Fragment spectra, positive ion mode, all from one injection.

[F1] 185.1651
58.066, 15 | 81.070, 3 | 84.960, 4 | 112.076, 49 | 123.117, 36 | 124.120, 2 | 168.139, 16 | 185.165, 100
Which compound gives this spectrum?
Ion formula C10H21N2O+; adduct and structure open. Confidence 1.00. Eluted at 21 s.
Peaks: 185.165 = precursor | 168.139 = C10H18NO+ loss of NH3 | 123.117 = C9H15+ loss of CH6N2O | 112.076 = C6H10NO+ loss of C4H11N | 81.070 = C6H9+ | 58.066 = C3H8N+

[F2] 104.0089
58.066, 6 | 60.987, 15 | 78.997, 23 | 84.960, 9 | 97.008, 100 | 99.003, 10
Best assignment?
Not annotated. Eluted at 82 s.

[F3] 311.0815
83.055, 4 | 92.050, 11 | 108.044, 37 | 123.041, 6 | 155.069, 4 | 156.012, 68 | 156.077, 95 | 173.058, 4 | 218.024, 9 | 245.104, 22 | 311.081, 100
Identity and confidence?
Level 2: Sulfadimethoxine | C12H14N4O4S | [M+H]+ | COc1cc(NS(=O)(=O)c2ccc(N)cc2)nc(OC)n1. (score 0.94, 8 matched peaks). Eluted at 216 s.
Peaks: 311.081 = precursor | 245.104 = C12H13N4O2+ loss of H2O2S | 156.077 = C6H10N3O2+ | 156.012 = C6H6NO2S+ | 108.044 = C6H6NO+ | 92.050 = C6H6N+

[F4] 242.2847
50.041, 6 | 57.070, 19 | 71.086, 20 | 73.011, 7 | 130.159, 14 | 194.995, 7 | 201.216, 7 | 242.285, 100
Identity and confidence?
Ion formula C16H36N+; adduct and structure open. Likely class: Organonitrogen compounds. Confidence 1.00. Eluted at 321 s.
Peaks: 242.285 = precursor | 130.159 = C8H20N+ | 71.086 = C5H11+ | 57.070 = C4H9+

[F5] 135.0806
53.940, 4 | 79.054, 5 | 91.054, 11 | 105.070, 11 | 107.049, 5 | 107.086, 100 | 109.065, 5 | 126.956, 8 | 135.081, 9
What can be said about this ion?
Ion formula C9H11O+; adduct and structure open. Likely class: Benzene and substituted derivatives. Confidence 1.00. Eluted at 334 s.
Peaks: 135.081 = precursor | 109.065 = C7H9O+ loss of C2H2 | 107.086 = C8H11+ loss of CO | 107.049 = C7H7O+ loss of C2H4 | 105.070 = C8H9+ loss of CH2O | 91.054 = C7H7+ loss of C2H4O | 79.054 = C6H7+ loss of C3H4O

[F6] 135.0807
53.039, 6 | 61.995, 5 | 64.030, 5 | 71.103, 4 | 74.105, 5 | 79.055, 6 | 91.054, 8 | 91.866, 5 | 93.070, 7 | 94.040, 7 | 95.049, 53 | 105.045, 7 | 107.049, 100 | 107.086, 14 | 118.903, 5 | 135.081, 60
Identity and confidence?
Ion formula C9H11O+; adduct and structure open. Confidence 1.00. Eluted at 445 s.
Peaks: 135.081 = precursor | 107.086 = C8H11+ loss of CO | 107.049 = C7H7O+ loss of C2H4 | 95.049 = C6H7O+ loss of C3H4 | 93.070 = C7H9+ loss of C2H2O | 91.054 = C7H7+ loss of C2H4O | 79.055 = C6H7+ loss of C3H4O | 53.039 = C4H5+ loss of C5H6O

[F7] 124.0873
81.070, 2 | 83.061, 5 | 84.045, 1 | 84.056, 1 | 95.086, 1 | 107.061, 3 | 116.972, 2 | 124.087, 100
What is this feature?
Ion formula C6H10N3+; adduct and structure open. Likely class: Diazines. Confidence 1.00. Eluted at 512 s.
Peaks: 124.087 = precursor | 107.061 = C6H7N2+ loss of NH3 | 84.056 = C3H6N3+ loss of C3H4 | 83.061 = C4H7N2+ loss of C2H3N

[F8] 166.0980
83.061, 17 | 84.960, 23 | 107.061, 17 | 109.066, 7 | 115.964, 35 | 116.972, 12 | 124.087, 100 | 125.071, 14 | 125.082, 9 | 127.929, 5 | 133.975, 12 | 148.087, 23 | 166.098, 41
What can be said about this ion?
C8H12N3O+; most likely C8H11N3O as [M+H]+. No structure assigned. Confidence 0.94. Eluted at 526 s.
Peaks: 166.098 = precursor | 148.087 = C8H10N3+ loss of H2O | 125.071 = C6H9N2O+ loss of C2H3N | 124.087 = C6H10N3+ loss of C2H2O | 109.066 = C7H9O+ loss of CH3N3 | 107.061 = C6H7N2+ loss of C2H5NO | 83.061 = C4H7N2+ loss of C4H5NO

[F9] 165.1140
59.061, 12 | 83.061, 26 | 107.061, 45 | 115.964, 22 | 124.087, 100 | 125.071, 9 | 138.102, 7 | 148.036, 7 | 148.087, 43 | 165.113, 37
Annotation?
Ion formula C8H13N4+; adduct and structure open. Confidence 1.00. Eluted at 544 s.
Peaks: 165.113 = precursor | 148.087 = C8H10N3+ loss of NH3 | 138.102 = C7H12N3+ loss of HCN | 124.087 = C6H10N3+ loss of C2H3N | 107.061 = C6H7N2+ loss of C2H6N2 | 83.061 = C4H7N2+ loss of C4H6N2 | 59.061 = C2H7N2+

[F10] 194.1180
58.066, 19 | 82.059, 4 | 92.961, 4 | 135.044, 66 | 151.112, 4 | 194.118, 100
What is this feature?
C11H16NO2+; most likely C11H15NO2 as [M+H]+. No structure assigned. Confidence 0.90. Eluted at 548 s.
Peaks: 194.118 = precursor | 151.112 = C10H15O+ loss of HNCO | 135.044 = C8H7O2+ loss of C3H9N | 58.066 = C3H8N+
Ranked candidates for C11H15NO2 [M+H]+: 1,3-Benzodioxolylbutanamine, CCC(N)Cc1ccc2c(c1)OCO2: 0.12 | CNC(C)Cc1cccc(C(=O)O)c1 (in silico): 0.07 | 3-[[ethyl(methyl)amino]methyl]benzoic acid, CCN(C)Cc1cccc(C(=O)O)c1: 0.05 | something else: 0.76

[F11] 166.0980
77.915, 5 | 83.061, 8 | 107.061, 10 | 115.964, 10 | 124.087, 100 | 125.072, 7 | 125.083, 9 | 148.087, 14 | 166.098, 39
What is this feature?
C8H12N3O+; most likely C8H11N3O as [M+H]+. No structure assigned. Confidence 0.93. Eluted at 556 s.
Peaks: 166.098 = precursor | 148.087 = C8H10N3+ loss of H2O | 125.072 = C6H9N2O+ loss of C2H3N | 124.087 = C6H10N3+ loss of C2H2O | 107.061 = C6H7N2+ loss of C2H5NO | 83.061 = C4H7N2+ loss of C4H5NO

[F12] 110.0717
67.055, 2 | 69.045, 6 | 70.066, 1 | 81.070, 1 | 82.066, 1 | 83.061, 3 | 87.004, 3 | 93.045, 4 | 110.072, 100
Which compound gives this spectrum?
Ion formula C5H8N3+; adduct and structure open. Confidence 1.00. Eluted at 568 s.
Peaks: 110.072 = precursor | 93.045 = C5H5N2+ loss of NH3 | 83.061 = C4H7N2+ loss of HCN | 70.066 = C4H8N+ loss of CN2 | 69.045 = C3H5N2+ loss of C2H3N

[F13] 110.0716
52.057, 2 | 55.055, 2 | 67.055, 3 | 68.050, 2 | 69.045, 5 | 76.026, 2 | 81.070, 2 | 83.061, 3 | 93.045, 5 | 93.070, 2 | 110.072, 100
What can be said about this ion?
Ion formula C5H8N3+; adduct and structure open. Confidence 1.00. Eluted at 600 s.
Peaks: 110.072 = precursor | 93.045 = C5H5N2+ loss of NH3 | 83.061 = C4H7N2+ loss of HCN | 69.045 = C3H5N2+ loss of C2H3N | 68.050 = C4H6N+ loss of CH2N2 | 55.055 = C4H7+ loss of CHN3

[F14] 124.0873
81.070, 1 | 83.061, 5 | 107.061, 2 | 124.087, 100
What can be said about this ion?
Ion formula C6H10N3+; adduct and structure open. Confidence 1.00. Eluted at 603 s.
Peaks: 124.087 = precursor | 107.061 = C6H7N2+ loss of NH3 | 83.061 = C4H7N2+ loss of C2H3N

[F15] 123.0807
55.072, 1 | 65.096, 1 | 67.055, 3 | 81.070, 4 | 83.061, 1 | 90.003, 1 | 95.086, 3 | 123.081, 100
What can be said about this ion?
C8H11O+; most likely C8H10O as [M+H]+. No structure assigned. Confidence 0.94. Eluted at 660 s.
Peaks: 123.081 = precursor | 95.086 = C7H11+ loss of CO | 81.070 = C6H9+ loss of C2H2O | 67.055 = C5H7+ loss of C3H4O
Ranked candidates for C8H10O [M+H]+: 2-Phenylethanol, OCCc1ccccc1: 0.17 | 4-Ethylphenol, CCc1ccc(O)cc1: 0.06 | 2,6-Xylenol, Cc1cccc(C)c1O: 0.05 | 2-Methylbenzyl alcohol, Cc1ccccc1CO: 0.04 | 3,4-Xylenol, Cc1ccc(O)cc1C: 0.03 | something else: 0.65

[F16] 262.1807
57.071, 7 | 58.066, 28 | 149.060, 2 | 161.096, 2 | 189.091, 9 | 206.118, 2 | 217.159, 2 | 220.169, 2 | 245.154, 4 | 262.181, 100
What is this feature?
Ion formula C16H24NO2+; adduct and structure open. Confidence 1.00. Eluted at 708 s.
Peaks: 262.181 = precursor | 245.154 = C16H21O2+ loss of NH3 | 220.169 = C14H22NO+ loss of C2H2O | 217.159 = C15H21O+ loss of CH3NO | 206.118 = C12H16NO2+ loss of C4H8 | 189.091 = C12H13O2+ loss of C4H11N | 161.096 = C11H13O+ | 149.060 = C9H9O2+ | 58.066 = C3H8N+ | 57.071 = C4H9+

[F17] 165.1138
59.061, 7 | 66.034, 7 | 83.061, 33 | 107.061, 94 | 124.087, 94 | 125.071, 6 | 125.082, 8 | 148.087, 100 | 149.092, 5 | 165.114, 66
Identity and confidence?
Ion formula C8H13N4+; adduct and structure open. Confidence 1.00. Eluted at 708 s.
Peaks: 165.114 = precursor | 148.087 = C8H10N3+ loss of NH3 | 125.082 = C5H9N4+ loss of C3H4 | 124.087 = C6H10N3+ loss of C2H3N | 107.061 = C6H7N2+ loss of C2H6N2 | 83.061 = C4H7N2+ loss of C4H6N2 | 66.034 = C4H4N+ loss of C4H9N3 | 59.061 = C2H7N2+

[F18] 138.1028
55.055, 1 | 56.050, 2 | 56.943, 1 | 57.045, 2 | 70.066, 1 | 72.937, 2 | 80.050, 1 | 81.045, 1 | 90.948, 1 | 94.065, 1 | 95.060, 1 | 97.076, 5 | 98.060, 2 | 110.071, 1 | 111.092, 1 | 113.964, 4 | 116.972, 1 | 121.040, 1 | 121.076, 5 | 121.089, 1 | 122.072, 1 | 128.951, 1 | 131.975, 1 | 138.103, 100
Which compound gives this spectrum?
Ion formula C7H12N3+; adduct and structure open. Confidence 1.00. Eluted at 708 s.
Peaks: 138.103 = precursor | 122.072 = C6H8N3+ loss of CH4 | 121.076 = C7H9N2+ loss of NH3 | 111.092 = C6H11N2+ loss of HCN | 110.071 = C5H8N3+ loss of C2H4 | 97.076 = C5H9N2+ loss of C2H3N | 95.060 = C5H7N2+ loss of C2H5N | 94.065 = C6H8N+ loss of CH4N2 | 81.045 = C4H5N2+ loss of C3H7N | 80.050 = C5H6N+ loss of C2H6N2 | 70.066 = C4H8N+ loss of C3H4N2 | 57.045 = C2H5N2+ loss of C5H7N | 56.050 = C3H6N+ loss of C4H6N2 | 55.055 = C4H7+ loss of C3H5N3

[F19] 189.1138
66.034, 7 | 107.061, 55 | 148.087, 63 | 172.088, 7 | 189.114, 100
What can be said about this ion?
Ion formula C10H13N4+; adduct and structure open. Confidence 0.99. Eluted at 709 s.
Peaks: 189.114 = precursor | 172.088 = C10H10N3+ loss of NH3 | 148.087 = C8H10N3+ loss of C2H3N | 107.061 = C6H7N2+ loss of C4H6N2 | 66.034 = C4H4N+

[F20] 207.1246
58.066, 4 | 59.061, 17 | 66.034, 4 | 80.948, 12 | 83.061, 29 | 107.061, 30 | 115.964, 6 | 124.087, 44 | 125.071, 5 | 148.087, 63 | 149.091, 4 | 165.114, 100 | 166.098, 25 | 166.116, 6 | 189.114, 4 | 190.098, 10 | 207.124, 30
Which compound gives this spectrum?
Ion formula C10H15N4O+; adduct and structure open. Confidence 0.99. Eluted at 709 s.
Peaks: 207.124 = precursor | 190.098 = C10H12N3O+ loss of NH3 | 189.114 = C10H13N4+ loss of H2O | 166.098 = C8H12N3O+ loss of C2H3N | 165.114 = C8H13N4+ loss of C2H2O | 148.087 = C8H10N3+ loss of C2H5NO | 125.071 = C6H9N2O+ loss of C4H6N2 | 124.087 = C6H10N3+ loss of C4H5NO | 107.061 = C6H7N2+ | 83.061 = C4H7N2+ | 66.034 = C4H4N+ | 59.061 = C2H7N2+ | 58.066 = C3H8N+

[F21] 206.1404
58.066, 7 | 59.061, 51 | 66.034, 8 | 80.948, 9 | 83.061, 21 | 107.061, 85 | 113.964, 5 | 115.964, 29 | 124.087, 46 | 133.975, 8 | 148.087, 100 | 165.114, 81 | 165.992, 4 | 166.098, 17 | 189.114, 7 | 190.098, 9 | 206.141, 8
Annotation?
Ion formula C10H16N5+; adduct and structure open. Confidence 0.90. Eluted at 711 s.
Peaks: 206.141 = precursor | 189.114 = C10H13N4+ loss of NH3 | 165.114 = C8H13N4+ loss of C2H3N | 148.087 = C8H10N3+ loss of C2H6N2 | 124.087 = C6H10N3+ loss of C4H6N2 | 107.061 = C6H7N2+ loss of C4H9N3 | 83.061 = C4H7N2+ | 66.034 = C4H4N+ | 59.061 = C2H7N2+ | 58.066 = C3H8N+

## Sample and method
Mass spectrometer: Q Exactive
Run details: run type: blank; method: C18 RP, positive, Q Exactive
Title: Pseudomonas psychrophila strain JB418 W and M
Tags: bacteria, cheese culture
